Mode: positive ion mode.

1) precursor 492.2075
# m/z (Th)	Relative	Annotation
153.0546	100	C8H9O3+
115.0392	99	C5H7O3+
133.0496	92	C5H9O4+
87.0445	45	C4H7O2+
97.0289	32	C5H5O2+
69.0341	24	C4H5O+
85.0290	14	C4H5O2+
145.0493	7	C6H9O4+
121.0288	7	C7H5O2+
259.0787	4
57.0342	4
82.8705	4
284.6855	4
340.3291	4
61.9471	3
357.7723	3
96.9833	3
ID: C21H34NO12+; most likely C21H30O12 as [M+NH4]+. No structure assigned. Estimated probability 0.99. RT = 244 s

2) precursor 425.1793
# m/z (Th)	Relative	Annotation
289.0525	100	C9H14NaO9+ (C10H16 lost)
287.0370	94	C9H12NaO9+ (C10H18 lost)
425.1777	60	C19H30NaO9+ precursor
243.0477	16	C8H12NaO7+ (C11H18O2 lost)
245.0633	13	C8H14NaO7+ (C11H16O2 lost)
381.1859	4
177.0537	3
59.0501	3
ID: C19H30NaO9+; most likely C19H30O9 as [M+Na]+. No structure assigned. Estimated probability 0.98. RT = 362 s.
Ranked candidates for C19H30O9 [M+Na]+: C=CC(C)(CCC=C(C)C)OC1OC(COC(=O)CC(=O)O)C(O)C(O)C1O, p=49%; CC(C)=CCCC(C)=CCOC1OC(COC(=O)CC(=O)O)C(O)C(O)C1O, p=18%; something else, p=33%

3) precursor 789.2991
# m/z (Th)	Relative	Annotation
207.0649	100	C11H11O4+
249.1118	90	C14H17O4+
175.0387	14	C10H7O3+
337.4075	7
369.1180	5	C17H21O9+
233.1181	5	C14H17O3+
745.8253	4
167.0702	3
643.1809	3
385.1205	3
168.8896	3
ID: C39H49O17+; most likely C39H48O17 as [M+H]+. No structure assigned. Estimated probability 0.98. RT = 327 s.
Ranked candidates for C39H48O17 [M+H]+: COc1cc(C=CC(=O)OCC2OC(OCC3C(CO)Cc4cc(OC)c(O)c(OC)c4C3c3cc(OC)c(O)c(OC)c3)C(O)C(O)C2O)cc(OC)c1O, p=48%; COc1cc(C=CC(=O)OCC2OC(OCC3C(Cc4cc(OC)c(O)c(OC)c4)COC3c3cc(OC)c(O)c(OC)c3)C(O)C(O)C2O)cc(OC)c1O, p=6%; COc1cc(C=CC(=O)OCC2OC(OCC3C(OC)Cc4cc(OC)c(O)c(OC)c4C3c3cc(OC)c(O)c(OC)c3)C(O)C(O)C2O)cc(OC)c1O, p=6%; something else, p=40%

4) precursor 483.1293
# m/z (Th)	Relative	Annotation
147.0440	100	C9H7O2+
163.0389	72	C9H7O3+
319.0811	23	C16H15O7+ (C9H8O3 lost)
303.0863	8	C16H15O6+ (C9H8O4 lost)
483.1269	4	C25H23O10+ precursor
ID: Ion formula C25H23O10+; adduct and structure open. Estimated probability 1.00. RT = 314 s

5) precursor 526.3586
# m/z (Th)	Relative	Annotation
526.3582	100	C25H52NO10+ precursor
364.3053	94	C19H42NO5+ (C6H10O5 lost)
346.2948	40	C19H40NO4+ (C6H12O6 lost)
74.0606	34	C3H8NO+
328.2843	16	C19H38NO3+ (C6H14O7 lost)
508.3477	8	C25H50NO9+ (H2O lost)
310.2736	5
85.0289	5	C4H5O2+
ID: C25H52NO10+; most likely C25H51NO10 as [M+H]+. No structure assigned. Estimated probability 0.91. RT = 251 s

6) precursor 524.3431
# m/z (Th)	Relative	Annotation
524.3427	100	C25H50NO10+ precursor
362.2899	52	C19H40NO5+ (C6H10O5 lost)
344.2796	17	C19H38NO4+ (C6H12O6 lost)
74.0607	13	C3H8NO+
326.2690	6	C19H36NO3+ (C6H14O7 lost)
506.3275	5
308.2578	2
ID: C25H50NO10+; most likely C25H49NO10 as [M+H]+. No structure assigned. Estimated probability 0.94. RT = 253 s

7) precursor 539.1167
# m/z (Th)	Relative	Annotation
377.0837	100	C16H18NaO9+ (C9H6O3 lost)
539.1161	73	C25H24NaO12+ precursor
359.0736	12	C16H16NaO8+ (C9H8O4 lost)
185.0207	12	C9H6NaO3+
163.0383	9	C9H7O3+ caffeoyl acylium
215.0523	7	C7H12NaO6+
521.1075	7	C25H22NaO11+ (H2O lost)
337.3383	6
197.0425	5	C7H10NaO5+
127.0391	4
407.0950	4
187.2169	4
275.7353	3
268.8325	3
168.8561	3
437.8875	3
127.9557	3
ID: Isochlorogenic acid A, C25H24O12, [M+Na]+, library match (level 2). SMILES O=C(C=Cc1ccc(O)c(O)c1)OC1CC(O)(C(=O)O)CC(OC(=O)C=Cc2ccc(O)c(O)c2)C1O Regioisomers cannot be ruled out by MS2. RT = 295 s

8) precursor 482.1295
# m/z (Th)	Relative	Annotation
313.0548	100	C13H13O9+ (C8H11NO3 lost)
123.0442	60	C7H7O2+
297.0616	29	C13H13O8+ (C8H11NO4 lost)
295.0449	21	C13H11O8+ (C8H13NO4 lost)
277.0346	16	C13H9O7+
261.0394	15	C13H9O6+
267.0498	15	C12H11O7+
337.2247	13
447.0960	13
171.0653	11	C8H11O4+
337.2605	11
233.0439	8	C12H9O5+
313.0879	8
165.0175	8	C8H5O4+
429.0826	7	C21H17O10+ (2 H2O + NH3 lost)
279.0493	7	C13H11O7+
325.7762	6
ID: C21H24NO12+; most likely C21H20O12 as [M+NH4]+. No structure assigned. Estimated probability 0.97. RT = 183 s

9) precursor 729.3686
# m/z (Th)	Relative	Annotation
729.3661	100	C39H47F2N8O4+ precursor
501.2309	21
469.2043	18
283.1517	7
491.8167	6
322.1329	6
190.1971	6	C11H25FN+
573.2153	5	C29H27F2N8O3+ (C10H20O lost)
493.5664	5
288.2642	5	C15H34N3O2+
129.9262	5
61.9241	4
ID: Best formula C39H46F2N8O4 as [M+H]+; not identified further. RT = 357 s

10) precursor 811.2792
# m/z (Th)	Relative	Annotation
811.2777	100	C39H48NaO17+ precursor
443.1673	13	C22H28NaO8+
337.3606	12
391.1026	7	C19H19O9+
788.8661	5
519.2716	5	C30H40NaO6+
63.0368	4
ID: C39H48NaO17+; most likely C39H48O17 as [M+Na]+. No structure assigned. This ion alone may not settle the call. Estimated probability 0.93. RT = 320 s

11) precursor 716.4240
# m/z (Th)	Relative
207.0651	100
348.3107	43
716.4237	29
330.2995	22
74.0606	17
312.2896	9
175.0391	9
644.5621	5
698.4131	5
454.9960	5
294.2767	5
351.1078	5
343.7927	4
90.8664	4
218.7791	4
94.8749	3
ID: No annotation. RT = 340 s

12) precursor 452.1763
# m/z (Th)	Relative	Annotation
115.0391	100	C5H7O3+
133.0495	97	C5H9O4+
87.0446	48	C4H7O2+
97.0287	37	C5H5O2+
165.0546	34	C9H9O3+
141.0546	34	C7H9O3+
150.0761	24	C5H12NO4+
219.0654	19	C12H11O4+
69.0342	17	C4H5O+
237.0761	16	C12H13O5+
85.0290	15	C4H5O2+
145.0501	10	C6H9O4+
183.0647	9	C9H11O4+
207.0648	8	C11H11O4+
177.0555	7	C10H9O3+
133.0284	6	C8H5O2+
127.0391	5	C6H7O3+
72.0892	4
262.1713	4
260.7650	4
81.0347	4
ID: Ion formula C18H30NO12+; adduct and structure open. Estimated probability 1.00. RT = 144 s

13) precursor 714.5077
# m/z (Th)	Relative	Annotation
573.4880	100	C37H65O4+ (C2H8NO4P lost)
95.0859	13	C7H11+
81.0703	12	C6H9+
239.2378	8	C16H31O+
109.1016	7	C8H13+
71.0864	7	C5H11+
67.0548	6	C5H7+
304.2623	6	C20H34NO+
347.2373	6	C25H31O+
83.0856	5	C6H11+
101.9848	5
93.0700	5	C7H9+
69.0706	5	C5H9+
107.0858	4	C8H11+
57.0705	4	C4H9+
ID: PE 34:3, C39H72NO8P, [M+H]+; phosphatidylethanolamine by its class-specific fragments. Sum composition; the individual chains are not resolved. RT = 513 s

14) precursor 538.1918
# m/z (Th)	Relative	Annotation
207.0651	100	C11H11O4+
170.0810	54	C8H12NO3+
152.0706	41	C8H10NO2+
538.1915	30	C25H32NO12+ precursor
520.1809	22	C25H30NO11+ (H2O lost)
332.1328	11	C14H22NO8+
175.0390	8	C10H7O3+
351.1076	6	C17H19O8+ (C8H13NO4 lost)
124.0754	6	C7H10NO+
106.0652	6	C7H8N+
134.0600	4
ID: Ion formula C25H32NO12+; adduct and structure open. Estimated probability 0.99. RT = 237 s

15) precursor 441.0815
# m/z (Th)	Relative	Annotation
123.0441	100	C7H7O2+
143.0340	83	C6H7O4+
301.0343	72	C15H9O7+ (C7H8O3 lost)
177.0186	66	C9H5O4+
273.0394	54	C14H9O6+ (C8H8O4 lost)
291.0492	51	C14H11O7+ (C8H6O3 lost)
289.0340	50	C14H9O7+ (C8H8O3 lost)
335.0942	39
249.0393	34	C12H9O6+ (C10H8O4 lost)
319.0452	29	C15H11O8+ (C7H6O2 lost)
423.0695	27	C22H15O9+ (H2O lost)
139.0390	18	C7H7O3+
267.0501	16	C12H11O7+ (C10H6O3 lost)
271.0227	10
245.0431	10
261.0409	9	C13H9O6+ (C9H8O4 lost)
231.0287	8	C12H7O5+
337.3054	7
297.2685	7
203.0341	7	C11H7O4+
125.0240	7	C6H5O3+
179.0337	6	C9H7O4+
ID: Ion formula C22H17O10+; adduct and structure open. Estimated probability 1.00. RT = 208 s

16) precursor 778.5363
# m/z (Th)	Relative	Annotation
778.5339	100	C42H78NNaO8P+ precursor
595.4691	99
719.4614	72	C39H69NaO8P+ (C3H9N lost)
500.3936	41
146.9817	41	C2H5NaO4P+
573.4868	26
514.4097	17
184.0732	11
236.1490	10	C10H22NO5+
482.3843	8
496.3995	7
463.2220	3
ID: C42H78NNaO8P+; most likely C42H78NO8P as [M+Na]+. No structure assigned. Estimated probability 0.95. RT = 492 s

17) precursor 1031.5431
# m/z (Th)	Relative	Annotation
85.0289	100	C4H5O2+
253.1948	75	C19H25+
129.0547	66	C6H9O3+
271.2054	42	C19H27O+
869.4868	26	C45H73O16+ (C6H10O5 lost)
147.0651	25	C6H11O4+
115.0755	19	C6H11O2+
415.3202	19	C27H43O3+
109.0650	15	C7H9O+
167.1064	14	C10H15O2+
111.0444	12	C6H7O2+
127.0390	11	C6H7O3+
239.0913	11	C12H15O5+
157.1012	9	C12H13+
83.0497	9	C5H7O+
725.3718	8	C37H57O14+
397.3100	8	C27H41O2+
145.0496	7	C6H9O4+
293.1233	7	C12H21O8+
109.1013	7	C8H13+
163.0598	6	C6H11O5+
275.1112	6
257.1024	5	C12H17O6+
97.0650	5	C6H9O+
147.1166	5	C11H15+
283.2418	5	C21H31+
87.0445	4	C4H7O2+
121.1015	4	C9H13+
309.1189	4	C12H21O9+
255.2110	4
159.1173	4
273.0979	4
97.0291	4
1031.5370	4	C51H83O21+ precursor
255.0869	4
75.0449	3
ID: Ion formula C51H83O21+; adduct and structure open. Estimated probability 1.00. RT = 303 s.
Ranked candidates: Protodioscin, CC(CCC1(O)OC2CC3C4CC=C5CC(OC6OC(CO)C(OC7OC(C)C(O)C(O)C7O)C(O)C6OC6OC(C)C(O)C(O)C6O)CCC5(C)C4CCC3(C)C2C1C)COC1OC(CO)C(O)C(O)C1O as [M+H-H2O]+, p=29%; Pseudoprotodioscin, CC1=C(CCC(C)COC2OC(CO)C(O)C(O)C2O)OC2CC3C4CC=C5CC(OC6OC(CO)C(OC7OC(C)C(O)C(O)C7O)C(O)C6OC6OC(C)C(O)C(O)C6O)CCC5(C)C4CCC3(C)C12 as [M+H]+, p=6%; CC(CCC1(O)OC2CC3C4CC=C5CC(OC6OC(CO)C(O)C(OC7OC(C)C(O)C(O)C7O)C6OC6OC(C)C(O)C(O)C6O)CCC5(C)C4CCC3(C)C2C1C)COC1OC(CO)C(O)C(O)C1O as [M+H-H2O]+, p=4%; something else, p=61%

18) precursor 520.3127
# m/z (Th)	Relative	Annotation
129.1023	100	C6H13N2O+
520.3125	55	C26H42N5O6+ precursor
265.1544	50	C14H21N2O3+
84.0813	21	C5H10N+
376.2226	19	C20H30N3O4+ (C6H12N2O2 lost)
364.2231	16	C19H30N3O4+ (C7H12N2O2 lost)
183.1488	11	C10H19N2O+
248.1281	10	C14H18NO3+
310.1760	10	C15H24N3O4+
392.2180	8	C20H30N3O5+ (C6H12N2O lost)
228.1702	7	C11H22N3O2+
475.2905	4
492.3148	3
127.0866	3
211.1432	3
ID: C26H42N5O6+; most likely C26H41N5O6 as [M+H]+. No structure assigned. Estimated probability 0.99. RT = 196 s

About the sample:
Source: Caryota urens
MS platform: Orbitrap Fusion
Setting: botanical garden, adult live plants
Material: leaf
Dataset: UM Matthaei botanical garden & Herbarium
